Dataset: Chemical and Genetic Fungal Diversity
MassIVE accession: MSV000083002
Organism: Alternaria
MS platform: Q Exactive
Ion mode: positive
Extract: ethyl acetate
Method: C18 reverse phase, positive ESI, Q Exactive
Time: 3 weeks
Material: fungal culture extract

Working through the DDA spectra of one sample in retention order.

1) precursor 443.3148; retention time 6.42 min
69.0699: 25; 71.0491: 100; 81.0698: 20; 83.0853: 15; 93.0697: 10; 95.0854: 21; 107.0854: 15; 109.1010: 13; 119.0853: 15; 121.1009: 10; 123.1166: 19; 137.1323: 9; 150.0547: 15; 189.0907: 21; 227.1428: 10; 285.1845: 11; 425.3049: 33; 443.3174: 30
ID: Ion formula C28H43O4+; adduct and structure open.
Annotated peaks: 443.3174 C28H43O4+ precursor; 425.3049 C28H41O3+; 285.1845 C19H25O2+; 227.1428 C16H19O+; 189.0907 C12H13O2+; 137.1323 C10H17+; 123.1166 C9H15+; 121.1009 C9H13+; 119.0853 C9H11+; 109.1010 C8H13+; 107.0854 C8H11+; 95.0854 C7H11+; 93.0697 C7H9+; 83.0853 C6H11+; 81.0698 C6H9+; 71.0491 C4H7O+; 69.0699 C5H9+

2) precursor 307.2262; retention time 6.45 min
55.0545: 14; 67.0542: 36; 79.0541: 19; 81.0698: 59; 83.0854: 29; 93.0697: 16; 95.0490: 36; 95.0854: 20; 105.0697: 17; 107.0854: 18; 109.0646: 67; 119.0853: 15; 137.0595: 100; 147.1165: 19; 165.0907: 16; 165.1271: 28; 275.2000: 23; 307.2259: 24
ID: Ion formula C19H31O3+; adduct and structure open.
Annotated peaks: 307.2259 C19H31O3+ precursor; 275.2000 C18H27O2+; 165.1271 C11H17O+; 165.0907 C10H13O2+; 147.1165 C11H15+; 137.0595 C8H9O2+; 119.0853 C9H11+; 109.0646 C7H9O+; 107.0854 C8H11+; 105.0697 C8H9+; 95.0854 C7H11+; 95.0490 C6H7O+; 93.0697 C7H9+; 83.0854 C6H11+; 81.0698 C6H9+; 79.0541 C6H7+; 67.0542 C5H7+; 55.0545 C4H7+

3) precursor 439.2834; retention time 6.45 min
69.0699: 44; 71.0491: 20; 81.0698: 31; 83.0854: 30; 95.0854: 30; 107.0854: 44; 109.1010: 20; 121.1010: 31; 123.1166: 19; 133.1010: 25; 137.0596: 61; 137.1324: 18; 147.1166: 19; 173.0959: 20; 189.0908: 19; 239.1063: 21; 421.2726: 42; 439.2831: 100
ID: Ion formula C28H39O4+; adduct and structure open.
Annotated peaks: 439.2831 C28H39O4+ precursor; 421.2726 C28H37O3+; 239.1063 C16H15O2+; 189.0908 C12H13O2+; 173.0959 C12H13O+; 147.1166 C11H15+; 137.1324 C10H17+; 137.0596 C8H9O2+; 133.1010 C10H13+; 123.1166 C9H15+; 121.1010 C9H13+; 109.1010 C8H13+; 107.0854 C8H11+; 95.0854 C7H11+; 83.0854 C6H11+; 81.0698 C6H9+; 71.0491 C4H7O+; 69.0699 C5H9+

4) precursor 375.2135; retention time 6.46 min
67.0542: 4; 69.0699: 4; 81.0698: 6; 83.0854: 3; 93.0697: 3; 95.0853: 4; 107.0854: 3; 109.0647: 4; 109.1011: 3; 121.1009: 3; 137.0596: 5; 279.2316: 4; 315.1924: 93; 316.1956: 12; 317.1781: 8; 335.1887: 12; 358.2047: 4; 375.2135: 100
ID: C20H32NaO5+; most likely C20H32O5 as [M+Na]+. No structure assigned.
Annotated peaks: 375.2135 C20H32NaO5+ precursor; 315.1924 C18H28NaO3+; 279.2316 C18H31O2+; 137.0596 C8H9O2+; 109.0647 C7H9O+; 95.0853 C7H11+; 81.0698 C6H9+; 69.0699 C5H9+

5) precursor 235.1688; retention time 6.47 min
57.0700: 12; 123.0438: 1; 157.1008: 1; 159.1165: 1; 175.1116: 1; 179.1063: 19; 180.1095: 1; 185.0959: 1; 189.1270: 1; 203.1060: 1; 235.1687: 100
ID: Ion formula C15H23O2+; adduct and structure open.
Annotated peaks: 235.1687 C15H23O2+ precursor; 179.1063 C11H15O2+; 175.1116 C12H15O+; 159.1165 C12H15+; 123.0438 C7H7O2+; 57.0700 C4H9+

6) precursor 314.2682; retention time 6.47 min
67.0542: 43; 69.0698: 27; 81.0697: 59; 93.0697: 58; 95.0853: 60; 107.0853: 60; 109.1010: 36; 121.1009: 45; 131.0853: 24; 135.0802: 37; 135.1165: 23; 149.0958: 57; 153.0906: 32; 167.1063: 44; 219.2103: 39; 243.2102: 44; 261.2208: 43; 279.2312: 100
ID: C18H36NO3+; most likely C18H32O3 as [M+NH4]+. No structure assigned.
Annotated peaks: 279.2312 C18H31O2+; 261.2208 C18H29O+; 243.2102 C18H27+; 219.2103 C16H27+; 167.1063 C10H15O2+; 153.0906 C9H13O2+; 149.0958 C10H13O+; 135.1165 C10H15+; 135.0802 C9H11O+; 131.0853 C10H11+; 121.1009 C9H13+; 109.1010 C8H13+; 107.0853 C8H11+; 95.0853 C7H11+; 93.0697 C7H9+; 81.0697 C6H9+; 69.0698 C5H9+; 67.0542 C5H7+

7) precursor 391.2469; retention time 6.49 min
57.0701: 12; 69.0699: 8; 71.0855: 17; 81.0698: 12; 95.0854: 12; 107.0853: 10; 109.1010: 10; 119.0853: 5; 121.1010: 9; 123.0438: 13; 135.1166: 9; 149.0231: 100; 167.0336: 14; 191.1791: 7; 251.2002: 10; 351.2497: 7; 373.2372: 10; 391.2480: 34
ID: Ion formula C23H35O5+; adduct and structure open.
Annotated peaks: 391.2480 C23H35O5+ precursor; 373.2372 C23H33O4+; 251.2002 C16H27O2+; 191.1791 C14H23+; 167.0336 C8H7O4+; 149.0231 C8H5O3+; 135.1166 C10H15+; 123.0438 C7H7O2+; 121.1010 C9H13+; 119.0853 C9H11+; 109.1010 C8H13+; 107.0853 C8H11+; 95.0854 C7H11+; 81.0698 C6H9+; 71.0855 C5H11+; 69.0699 C5H9+; 57.0701 C4H9+

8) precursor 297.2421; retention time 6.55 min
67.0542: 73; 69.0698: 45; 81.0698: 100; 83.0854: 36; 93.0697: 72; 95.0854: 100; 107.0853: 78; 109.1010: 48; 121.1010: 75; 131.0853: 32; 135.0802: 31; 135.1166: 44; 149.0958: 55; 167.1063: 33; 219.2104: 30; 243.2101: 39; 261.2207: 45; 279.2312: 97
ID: Ion formula C18H33O3+; adduct and structure open.
Annotated peaks: 279.2312 C18H31O2+; 261.2207 C18H29O+; 243.2101 C18H27+; 219.2104 C16H27+; 167.1063 C10H15O2+; 149.0958 C10H13O+; 135.1166 C10H15+; 135.0802 C9H11O+; 131.0853 C10H11+; 121.1010 C9H13+; 109.1010 C8H13+; 107.0853 C8H11+; 95.0854 C7H11+; 93.0697 C7H9+; 83.0854 C6H11+; 81.0698 C6H9+; 69.0698 C5H9+; 67.0542 C5H7+

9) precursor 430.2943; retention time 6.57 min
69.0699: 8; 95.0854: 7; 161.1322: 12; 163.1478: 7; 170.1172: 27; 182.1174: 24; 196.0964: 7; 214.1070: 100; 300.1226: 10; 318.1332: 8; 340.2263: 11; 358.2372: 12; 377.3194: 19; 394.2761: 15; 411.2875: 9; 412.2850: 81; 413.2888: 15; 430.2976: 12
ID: Level 2: C26H39NO4 | [M+H]+ | CCC(C)c1c(O)c(C(=O)C2C3C(C)CC(C)CC3C=CC2C2(C)OC2C)c(O)n1C.
Annotated peaks: 430.2976 C26H40NO4+ precursor; 412.2850 C26H38NO3+; 358.2372 C22H32NO3+ (*C1C=CC2CC(C)CC(C)C2C1C(=O)c1c(O)c(C(C)CC)n(C)c1O); 340.2263 C22H30NO2+; 214.1070 C10H16NO4+; 196.0964 C10H14NO3+ (*C(=O)c1c(O)c(C(C)CC)n(C)c1O); 182.1174 C10H16NO2+; 170.1172 C9H16NO2+ (*c1c(O)c(C(C)CC)n(C)c1O); 163.1478 C12H19+; 161.1322 C12H17+; 95.0854 C7H11+; 69.0699 C5H9+

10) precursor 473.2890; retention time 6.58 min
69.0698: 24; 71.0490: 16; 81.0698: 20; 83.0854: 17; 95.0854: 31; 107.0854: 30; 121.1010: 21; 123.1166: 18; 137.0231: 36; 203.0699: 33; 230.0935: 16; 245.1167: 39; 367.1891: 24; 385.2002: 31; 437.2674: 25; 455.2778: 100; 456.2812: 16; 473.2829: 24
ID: Ion formula C28H41O6+; adduct and structure open.
Annotated peaks: 455.2778 C28H39O5+; 437.2674 C28H37O4+; 385.2002 C23H29O5+; 245.1167 C15H17O3+; 230.0935 C14H14O3+•; 203.0699 C12H11O3+; 137.0231 C7H5O3+; 123.1166 C9H15+; 121.1010 C9H13+; 107.0854 C8H11+; 95.0854 C7H11+; 83.0854 C6H11+; 81.0698 C6H9+; 71.0490 C4H7O+; 69.0698 C5H9+

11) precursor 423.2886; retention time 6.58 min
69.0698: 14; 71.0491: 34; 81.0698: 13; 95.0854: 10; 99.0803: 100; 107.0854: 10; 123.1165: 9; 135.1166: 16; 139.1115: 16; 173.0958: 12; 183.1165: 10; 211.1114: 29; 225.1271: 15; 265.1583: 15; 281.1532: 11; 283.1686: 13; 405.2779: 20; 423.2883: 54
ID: Ion formula C28H39O3+; adduct and structure open. Class: Steroids and steroid derivatives.
Annotated peaks: 423.2883 C28H39O3+ precursor; 405.2779 C28H37O2+; 283.1686 C19H23O2+; 281.1532 C19H21O2+; 265.1583 C19H21O+; 225.1271 C16H17O+; 211.1114 C15H15O+; 183.1165 C14H15+; 173.0958 C12H13O+; 139.1115 C9H15O+; 135.1166 C10H15+; 123.1165 C9H15+; 107.0854 C8H11+; 99.0803 C6H11O+; 95.0854 C7H11+; 81.0698 C6H9+; 71.0491 C4H7O+; 69.0698 C5H9+

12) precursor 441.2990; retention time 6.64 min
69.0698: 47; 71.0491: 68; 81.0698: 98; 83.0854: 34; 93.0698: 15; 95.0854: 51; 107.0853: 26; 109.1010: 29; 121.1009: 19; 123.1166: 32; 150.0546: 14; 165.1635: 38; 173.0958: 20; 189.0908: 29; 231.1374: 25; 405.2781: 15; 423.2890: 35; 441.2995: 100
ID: Ion formula C28H41O4+; adduct and structure open.
Annotated peaks: 441.2995 C28H41O4+ precursor; 423.2890 C28H39O3+; 405.2781 C28H37O2+; 231.1374 C15H19O2+; 189.0908 C12H13O2+; 173.0958 C12H13O+; 165.1635 C12H21+; 123.1166 C9H15+; 121.1009 C9H13+; 109.1010 C8H13+; 107.0853 C8H11+; 95.0854 C7H11+; 93.0698 C7H9+; 83.0854 C6H11+; 81.0698 C6H9+; 71.0491 C4H7O+; 69.0698 C5H9+

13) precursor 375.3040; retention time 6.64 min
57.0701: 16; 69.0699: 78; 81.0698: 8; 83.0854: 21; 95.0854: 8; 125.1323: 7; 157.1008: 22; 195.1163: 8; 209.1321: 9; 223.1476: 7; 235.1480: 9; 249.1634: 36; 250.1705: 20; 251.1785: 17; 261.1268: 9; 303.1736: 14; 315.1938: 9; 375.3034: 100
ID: Ion formula C28H39+; adduct and structure open.
Annotated peaks: 375.3034 C28H39+ precursor; 251.1785 C19H23+; 250.1705 C19H22+•; 249.1634 C19H21+; 235.1480 C18H19+; 223.1476 C17H19+; 209.1321 C16H17+; 195.1163 C15H15+; 157.1008 C12H13+; 125.1323 C9H17+; 95.0854 C7H11+; 83.0854 C6H11+; 81.0698 C6H9+; 69.0699 C5H9+; 57.0701 C4H9+

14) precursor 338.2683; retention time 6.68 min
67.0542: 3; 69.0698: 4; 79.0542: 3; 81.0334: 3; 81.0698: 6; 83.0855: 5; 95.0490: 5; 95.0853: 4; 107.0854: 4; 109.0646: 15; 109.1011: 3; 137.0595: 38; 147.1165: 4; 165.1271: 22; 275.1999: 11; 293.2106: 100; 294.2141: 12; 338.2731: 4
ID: Ion formula C20H36NO3+; adduct and structure open.
Annotated peaks: 293.2106 C18H29O3+; 275.1999 C18H27O2+; 165.1271 C11H17O+; 147.1165 C11H15+; 137.0595 C8H9O2+; 109.0646 C7H9O+; 107.0854 C8H11+; 95.0853 C7H11+; 95.0490 C6H7O+; 83.0855 C6H11+; 81.0698 C6H9+

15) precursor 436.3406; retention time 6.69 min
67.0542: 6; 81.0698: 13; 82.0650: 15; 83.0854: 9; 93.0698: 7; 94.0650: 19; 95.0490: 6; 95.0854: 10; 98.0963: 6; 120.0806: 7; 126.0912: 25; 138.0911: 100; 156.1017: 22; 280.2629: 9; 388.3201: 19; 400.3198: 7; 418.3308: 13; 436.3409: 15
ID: Tentative composition C26H46NO4+.
Annotated peaks: 436.3409 C26H46NO4+ precursor; 418.3308 C26H44NO3+; 400.3198 C26H42NO2+; 388.3201 C25H42NO2+; 280.2629 C18H34NO+; 156.1017 C8H14NO2+; 138.0911 C8H12NO+; 126.0912 C7H12NO+; 120.0806 C8H10N+; 98.0963 C6H12N+; 95.0854 C7H11+; 95.0490 C6H7O+; 94.0650 C6H8N+; 93.0698 C7H9+; 83.0854 C6H11+; 82.0650 C5H8N+; 81.0698 C6H9+; 67.0542 C5H7+

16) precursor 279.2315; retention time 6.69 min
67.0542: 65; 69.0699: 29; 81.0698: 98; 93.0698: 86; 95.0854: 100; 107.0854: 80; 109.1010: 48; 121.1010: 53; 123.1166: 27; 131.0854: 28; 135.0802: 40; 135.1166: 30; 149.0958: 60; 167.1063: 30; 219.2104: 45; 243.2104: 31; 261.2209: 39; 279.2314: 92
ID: Ion formula C18H31O2+; adduct and structure open. Class: Fatty Acyls.
Annotated peaks: 279.2314 C18H31O2+ precursor; 261.2209 C18H29O+; 243.2104 C18H27+; 219.2104 C16H27+; 167.1063 C10H15O2+; 149.0958 C10H13O+; 135.1166 C10H15+; 135.0802 C9H11O+; 131.0854 C10H11+; 123.1166 C9H15+; 121.1010 C9H13+; 109.1010 C8H13+; 107.0854 C8H11+; 95.0854 C7H11+; 93.0698 C7H9+; 81.0698 C6H9+; 69.0699 C5H9+; 67.0542 C5H7+

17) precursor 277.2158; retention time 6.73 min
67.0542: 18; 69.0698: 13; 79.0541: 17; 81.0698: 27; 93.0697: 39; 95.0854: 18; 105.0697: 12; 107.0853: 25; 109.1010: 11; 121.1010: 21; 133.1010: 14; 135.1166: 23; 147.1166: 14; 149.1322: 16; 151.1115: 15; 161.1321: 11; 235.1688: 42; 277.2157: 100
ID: Ion formula C18H29O2+; adduct and structure open.
Annotated peaks: 277.2157 C18H29O2+ precursor; 235.1688 C15H23O2+; 161.1321 C12H17+; 151.1115 C10H15O+; 149.1322 C11H17+; 147.1166 C11H15+; 135.1166 C10H15+; 133.1010 C10H13+; 121.1010 C9H13+; 109.1010 C8H13+; 107.0853 C8H11+; 105.0697 C8H9+; 95.0854 C7H11+; 93.0697 C7H9+; 81.0698 C6H9+; 79.0541 C6H7+; 69.0698 C5H9+; 67.0542 C5H7+

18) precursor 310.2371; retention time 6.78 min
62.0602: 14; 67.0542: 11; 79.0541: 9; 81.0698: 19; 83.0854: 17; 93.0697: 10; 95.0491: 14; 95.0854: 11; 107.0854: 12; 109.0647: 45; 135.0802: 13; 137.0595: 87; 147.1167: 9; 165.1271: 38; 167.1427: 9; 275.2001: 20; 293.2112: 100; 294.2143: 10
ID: Ion formula C18H32NO3+; adduct and structure open.
Annotated peaks: 293.2112 C18H29O3+; 275.2001 C18H27O2+; 167.1427 C11H19O+; 165.1271 C11H17O+; 147.1167 C11H15+; 137.0595 C8H9O2+; 135.0802 C9H11O+; 109.0647 C7H9O+; 107.0854 C8H11+; 95.0854 C7H11+; 95.0491 C6H7O+; 93.0697 C7H9+; 83.0854 C6H11+; 81.0698 C6H9+; 79.0541 C6H7+; 67.0542 C5H7+

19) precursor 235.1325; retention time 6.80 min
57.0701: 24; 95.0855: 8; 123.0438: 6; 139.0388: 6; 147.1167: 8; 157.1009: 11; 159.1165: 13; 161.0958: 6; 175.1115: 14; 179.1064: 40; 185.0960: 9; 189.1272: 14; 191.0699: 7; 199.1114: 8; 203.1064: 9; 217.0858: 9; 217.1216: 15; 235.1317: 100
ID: Ion formula C14H19O3+; adduct and structure open.
Annotated peaks: 235.1317 C14H19O3+ precursor; 217.1216 C14H17O2+; 203.1064 C13H15O2+; 199.1114 C14H15O+; 191.0699 C11H11O3+; 189.1272 C13H17O+; 185.0960 C13H13O+; 179.1064 C11H15O2+; 175.1115 C12H15O+; 161.0958 C11H13O+; 159.1165 C12H15+; 157.1009 C12H13+; 147.1167 C11H15+; 139.0388 C7H7O3+; 123.0438 C7H7O2+; 95.0855 C7H11+; 57.0701 C4H9+

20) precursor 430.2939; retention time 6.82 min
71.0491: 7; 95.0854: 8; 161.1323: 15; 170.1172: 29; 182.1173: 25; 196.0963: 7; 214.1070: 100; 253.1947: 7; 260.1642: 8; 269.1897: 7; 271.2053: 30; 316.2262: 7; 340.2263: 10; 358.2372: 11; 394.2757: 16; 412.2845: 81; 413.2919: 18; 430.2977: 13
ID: [M+H]+ of C26H39NO4; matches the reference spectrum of CC1OC1(C)C1C=CC2CC(C)CC(C)C2C1C(=O)c1c(O)c(C(C)CC)n(C)c1O.
Annotated peaks: 430.2977 C26H40NO4+ precursor; 412.2845 C26H38NO3+; 358.2372 C22H32NO3+ (*C1C=CC2CC(C)CC(C)C2C1C(=O)c1c(O)c(C(C)CC)n(C)c1O); 340.2263 C22H30NO2+; 316.2262 C20H30NO2+; 214.1070 C10H16NO4+; 196.0963 C10H14NO3+ (*C(=O)c1c(O)c(C(C)CC)n(C)c1O); 182.1173 C10H16NO2+; 170.1172 C9H16NO2+ (*c1c(O)c(C(C)CC)n(C)c1O); 161.1323 C12H17+; 95.0854 C7H11+

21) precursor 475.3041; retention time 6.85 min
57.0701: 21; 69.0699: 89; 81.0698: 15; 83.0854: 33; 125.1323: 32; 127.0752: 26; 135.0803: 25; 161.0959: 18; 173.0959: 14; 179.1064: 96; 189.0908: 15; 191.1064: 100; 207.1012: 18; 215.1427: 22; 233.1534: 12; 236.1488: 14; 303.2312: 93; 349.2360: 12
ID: Ion formula C28H43O6+; adduct and structure open. Class: Prenol lipids.
Annotated peaks: 349.2360 C21H33O4+; 303.2312 C20H31O2+; 233.1534 C15H21O2+; 215.1427 C15H19O+; 207.1012 C12H15O3+; 191.1064 C12H15O2+; 189.0908 C12H13O2+; 179.1064 C11H15O2+; 173.0959 C12H13O+; 161.0959 C11H13O+; 135.0803 C9H11O+; 127.0752 C7H11O2+; 125.1323 C9H17+; 83.0854 C6H11+; 81.0698 C6H9+; 69.0699 C5H9+; 57.0701 C4H9+

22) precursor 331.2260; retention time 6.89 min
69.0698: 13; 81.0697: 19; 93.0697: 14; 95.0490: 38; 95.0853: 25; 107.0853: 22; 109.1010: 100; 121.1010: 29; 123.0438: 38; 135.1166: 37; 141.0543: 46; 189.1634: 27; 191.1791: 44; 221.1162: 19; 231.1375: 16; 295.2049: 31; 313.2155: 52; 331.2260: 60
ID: Ion formula C21H31O3+; adduct and structure open. Class: Prenol lipids.
Annotated peaks: 331.2260 C21H31O3+ precursor; 313.2155 C21H29O2+; 295.2049 C21H27O+; 231.1375 C15H19O2+; 221.1162 C13H17O3+; 191.1791 C14H23+; 189.1634 C14H21+; 141.0543 C7H9O3+; 135.1166 C10H15+; 123.0438 C7H7O2+; 121.1010 C9H13+; 109.1010 C8H13+; 107.0853 C8H11+; 95.0853 C7H11+; 95.0490 C6H7O+; 93.0697 C7H9+; 81.0697 C6H9+; 69.0698 C5H9+

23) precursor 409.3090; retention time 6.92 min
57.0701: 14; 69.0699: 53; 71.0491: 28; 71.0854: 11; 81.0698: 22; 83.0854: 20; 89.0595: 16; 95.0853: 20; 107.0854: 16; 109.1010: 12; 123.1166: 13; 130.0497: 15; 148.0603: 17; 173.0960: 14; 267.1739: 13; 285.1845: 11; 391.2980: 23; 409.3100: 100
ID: Ion formula C28H41O2+; adduct and structure open.
Annotated peaks: 409.3100 C28H41O2+ precursor; 391.2980 C28H39O+; 285.1845 C19H25O2+; 267.1739 C19H23O+; 173.0960 C12H13O+; 123.1166 C9H15+; 109.1010 C8H13+; 107.0854 C8H11+; 95.0853 C7H11+; 83.0854 C6H11+; 81.0698 C6H9+; 71.0854 C5H11+; 71.0491 C4H7O+; 69.0699 C5H9+; 57.0701 C4H9+

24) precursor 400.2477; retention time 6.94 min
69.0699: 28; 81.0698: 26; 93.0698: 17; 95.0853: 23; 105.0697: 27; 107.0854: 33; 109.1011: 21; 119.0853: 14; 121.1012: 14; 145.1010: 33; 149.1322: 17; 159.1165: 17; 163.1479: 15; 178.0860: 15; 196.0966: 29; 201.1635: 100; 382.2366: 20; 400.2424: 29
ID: Tentative: Altersetin (C24H33NO4, [M+H]+), CC=CC=CC1C=CC2CC(C)CCC2C1(C)C(O)=C1C(=O)C(C(C)O)N=C1O, or a close isomer. Could also be CC=CC=CC1C=CC2CC(C)CCC2C1(C)C(=O)c1c(O)[nH]c(C(C)O)c1O. Class: Pyrrolines.
Annotated peaks: 382.2366 C24H32NO3+; 201.1635 C15H21+; 196.0966 C10H14NO3+; 178.0860 C10H12NO2+; 163.1479 C12H19+; 159.1165 C12H15+; 145.1010 C11H13+; 121.1012 C9H13+; 119.0853 C9H11+; 109.1011 C8H13+; 107.0854 C8H11+; 105.0697 C8H9+; 95.0853 C7H11+; 93.0698 C7H9+; 81.0698 C6H9+

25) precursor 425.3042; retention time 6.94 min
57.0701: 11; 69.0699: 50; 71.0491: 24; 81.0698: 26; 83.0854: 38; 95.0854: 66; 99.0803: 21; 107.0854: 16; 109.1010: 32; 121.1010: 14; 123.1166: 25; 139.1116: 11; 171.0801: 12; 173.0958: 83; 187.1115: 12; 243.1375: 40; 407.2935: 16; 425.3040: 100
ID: Ion formula C28H41O3+; adduct and structure open. Possibly formed in the source.
Annotated peaks: 425.3040 C28H41O3+ precursor; 407.2935 C28H39O2+; 243.1375 C16H19O2+; 187.1115 C13H15O+; 173.0958 C12H13O+; 171.0801 C12H11O+; 139.1116 C9H15O+; 123.1166 C9H15+; 121.1010 C9H13+; 109.1010 C8H13+; 107.0854 C8H11+; 99.0803 C6H11O+; 95.0854 C7H11+; 83.0854 C6H11+; 81.0698 C6H9+; 71.0491 C4H7O+; 69.0699 C5H9+; 57.0701 C4H9+

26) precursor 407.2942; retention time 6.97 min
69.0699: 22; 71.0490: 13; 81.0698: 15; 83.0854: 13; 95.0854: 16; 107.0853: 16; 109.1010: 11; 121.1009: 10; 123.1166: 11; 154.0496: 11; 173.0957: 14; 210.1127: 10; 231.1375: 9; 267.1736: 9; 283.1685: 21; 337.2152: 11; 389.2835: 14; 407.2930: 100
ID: Tentative composition C28H39O2+. Possibly formed in the source.
Annotated peaks: 407.2930 C28H39O2+ precursor; 389.2835 C28H37O+; 337.2152 C23H29O2+; 283.1685 C19H23O2+; 267.1736 C19H23O+; 231.1375 C15H19O2+; 173.0957 C12H13O+; 123.1166 C9H15+; 121.1009 C9H13+; 109.1010 C8H13+; 107.0853 C8H11+; 95.0854 C7H11+; 83.0854 C6H11+; 81.0698 C6H9+; 71.0490 C4H7O+; 69.0699 C5H9+

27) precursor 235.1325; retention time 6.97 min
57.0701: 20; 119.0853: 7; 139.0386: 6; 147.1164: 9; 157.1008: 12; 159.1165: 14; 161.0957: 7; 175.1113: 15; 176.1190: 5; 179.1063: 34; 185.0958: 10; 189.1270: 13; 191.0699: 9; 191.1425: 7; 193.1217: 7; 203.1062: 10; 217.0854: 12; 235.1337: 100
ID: Ion formula C14H19O3+; adduct and structure open.
Annotated peaks: 235.1337 C14H19O3+ precursor; 203.1062 C13H15O2+; 193.1217 C12H17O2+; 191.1425 C13H19O+; 191.0699 C11H11O3+; 189.1270 C13H17O+; 185.0958 C13H13O+; 179.1063 C11H15O2+; 176.1190 C12H16O+•; 175.1113 C12H15O+; 161.0957 C11H13O+; 159.1165 C12H15+; 157.1008 C12H13+; 147.1164 C11H15+; 139.0386 C7H7O3+; 119.0853 C9H11+; 57.0701 C4H9+

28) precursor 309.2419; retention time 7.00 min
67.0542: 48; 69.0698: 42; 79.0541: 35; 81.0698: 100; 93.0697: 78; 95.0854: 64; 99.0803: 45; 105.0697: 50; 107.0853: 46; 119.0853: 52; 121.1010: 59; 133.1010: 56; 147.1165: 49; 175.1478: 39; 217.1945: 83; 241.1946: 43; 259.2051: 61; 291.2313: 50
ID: Ion formula C19H33O3+; adduct and structure open.
Annotated peaks: 291.2313 C19H31O2+; 259.2051 C18H27O+; 241.1946 C18H25+; 217.1945 C16H25+; 175.1478 C13H19+; 147.1165 C11H15+; 133.1010 C10H13+; 121.1010 C9H13+; 119.0853 C9H11+; 107.0853 C8H11+; 105.0697 C8H9+; 99.0803 C6H11O+; 95.0854 C7H11+; 93.0697 C7H9+; 81.0698 C6H9+; 79.0541 C6H7+; 69.0698 C5H9+; 67.0542 C5H7+

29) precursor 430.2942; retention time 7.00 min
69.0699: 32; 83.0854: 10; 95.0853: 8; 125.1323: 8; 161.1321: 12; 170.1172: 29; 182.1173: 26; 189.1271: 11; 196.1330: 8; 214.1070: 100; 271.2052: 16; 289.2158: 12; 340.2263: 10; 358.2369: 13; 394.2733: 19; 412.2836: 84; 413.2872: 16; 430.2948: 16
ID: Level 2: C26H39NO4 | [M+H]+ | C1(C)CC(C)CC2C=CC(C3(C)OC3C)C(C(=O)c3c(O)c(C(C)CC)n(C)c3O)C12.
Annotated peaks: 430.2948 C26H40NO4+ precursor; 412.2836 C26H38NO3+; 394.2733 C26H36NO2+; 358.2369 C22H32NO3+ (*C1C=CC2CC(C)CC(C)C2C1C(=O)c1c(O)c(C(C)CC)n(C)c1O); 340.2263 C22H30NO2+; 214.1070 C10H16NO4+; 196.1330 C11H18NO2+; 189.1271 C13H17O+; 182.1173 C10H16NO2+; 170.1172 C9H16NO2+ (*c1c(O)c(C(C)CC)n(C)c1O); 161.1321 C12H17+; 95.0853 C7H11+; 69.0699 C5H9+
